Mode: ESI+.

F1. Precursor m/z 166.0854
79.054(5) <C6H7+ (*c1ccccc1)>
84.960(19)
91.054(10) <C7H7+ benzyl/tropylium>
103.054(72) <C8H7+ loss of CH5NO2>
120.081(100) <C8H10N+ phenylalanine immonium>
121.083(6)
Call: C9H11NO2, seen as [M+H]+; assigned to Phenylalanine, NC(Cc1ccccc1)C(=O)O. RT = 29 s.
Possible structures for C9H11NO2 [M+H]+ (probability): Phenylalanine, NC(Cc1ccccc1)C(=O)O: 0.93; not listed: 0.07

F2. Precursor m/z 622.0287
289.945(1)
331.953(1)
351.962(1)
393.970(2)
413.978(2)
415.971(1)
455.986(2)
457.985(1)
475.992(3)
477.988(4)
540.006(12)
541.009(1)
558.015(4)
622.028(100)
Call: Unassigned. RT = 347 s

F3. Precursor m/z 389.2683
133.101(17) <C10H13+>
145.101(37) <C11H13+>
147.116(89) <C11H15+>
159.117(22) <C12H15+>
197.131(14) <C15H17+>
199.147(28) <C15H19+>
211.148(16) <C16H19+>
213.164(29) <C16H21+>
307.242(26) <C23H31+ loss of CH6O4>
325.252(100) <C23H33O+ loss of CH2O2 + H2O>
326.254(18)
335.237(24) <C24H31O+ loss of 3 H2O>
353.247(35) <C24H33O2+ loss of 2 H2O>
371.258(22) <C24H35O3+ loss of H2O>
Call: The ion is C24H37O4+. RT = 372 s

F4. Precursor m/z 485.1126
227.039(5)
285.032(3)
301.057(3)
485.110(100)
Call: The ion is C23H21F3N2NaO3S+. Another ion of the same compound would help confirm this. RT = 495 s

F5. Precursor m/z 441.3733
121.101(11) <C9H13+>
149.096(13) <C10H13O+>
191.176(8)
287.239(12)
441.372(100) <C30H49O2+ (precursor)>
Call: The ion is C30H49O2+. RT = 563 s.
Possible structures (probability): C=C(C)C1CCC2(C)CCC3(C)C(CCC4C5(C)CC(O)C(=O)C(C)(C)C5CCC43C)C12 as [M+H]+: 0.22; CC1(CO)CCC2(C)CCC3(C)C(=CC(O)C4C5(C)CCC(O)C(C)(C)C5CCC43C)C2C1 as [M+H-H2O]+: 0.09; CC1(C)C=C2C3CCC4C5(C)CC(=O)C(O)C(C)(C)C5CCC4(C)C3(C)CCC2(C)CC1 as [M+H]+: 0.05; not listed: 0.64

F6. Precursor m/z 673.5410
145.099(11)
147.116(12) <C11H15+>
215.179(11) <C16H23+>
241.156(6)
245.154(13) <C16H21O2+>
279.234(5) <C18H31O2+>
309.258(40) <C23H33+>
310.259(10)
337.254(39) <C24H33O+>
338.265(6)
355.265(100) <C24H35O2+>
356.264(29)
357.278(10) <C24H37O2+>
373.272(9) <C24H37O3+>
Call: Ion C42H73O6+, likely [M+H]+ of C42H72O6; structure open. RT = 603 s.
Possible structures for C42H72O6 [M+H]+ (probability): CCCCCCC(O)CCCCCCCCCCC(=O)OC1CCC2(C)C(CCC3C2CC(=O)C2(C)C(C(C)CCC(=O)O)CCC32)C1 (in silico): 0.09; CCCCCCCCC=CCCCCCCCC(=O)OC1CCC2(C)C(C1)CC(O)C1C2CC(O)C2(C)C(C(C)CCC(=O)O)CCC12: 0.07; not listed: 0.84

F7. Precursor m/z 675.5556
135.117(6) <C10H15+>
149.132(7) <C11H17+>
163.147(7)
175.146(7)
193.121(7)
243.209(5) <C18H27+>
247.244(5) <C18H31+>
261.183(6)
265.254(6) <C18H33O+>
275.201(7) <C18H27O2+>
283.260(8)
339.269(15) <C24H35O+>
357.280(100) <C24H37O2+>
358.283(33)
Call: The ion is C42H75O6+. RT = 619 s

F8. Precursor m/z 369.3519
93.070(18) <C7H9+>
95.086(28) <C7H11+>
105.069(28) <C8H9+>
107.085(25) <C8H11+>
109.101(45) <C8H13+>
119.084(23)
133.100(27) <C10H13+>
135.116(38) <C10H15+>
145.103(17)
147.117(100) <C11H15+>
149.131(36)
161.132(67) <C12H17+>
175.147(21) <C13H19+>
369.352(53) <C27H45+ (precursor)>
Call: The ion is C27H45+. Class: Steroids and steroid derivatives. RT = 656 s

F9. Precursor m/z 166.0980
83.060(17) <C4H7N2+ loss of C4H5NO>
95.060(4) <C5H7N2+ loss of C3H5NO>
106.064(6)
107.061(9) <C6H7N2+ loss of C2H5NO>
109.075(6)
122.081(4)
123.091(6) <C7H11N2+ loss of HNCO>
124.086(100) <C6H10N3+ loss of C2H2O>
125.081(9)
137.090(4)
141.066(4)
148.087(17) <C8H10N3+ loss of H2O>
Call: Ion C8H12N3O+, likely [M+H]+ of C8H11N3O; structure open. RT = 788 s

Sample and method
Sample origin: Homo sapiens
Acquired on: maXis
Preparation in this study: Standard methanol extraction of feces; C18 reversed-phase UHPLC; Bruker maXis Impact Q-TOF, positive mode LC-MS/MS.
Study design: Untargeted LC-MS/MS metabolomics of human fecal samples extracted with methanol.
Sample metadata: method: C18 RP-UHPLC, positive mode, maXis Impact; extract: methanol; material: feces
Data set: DDW fecal samples
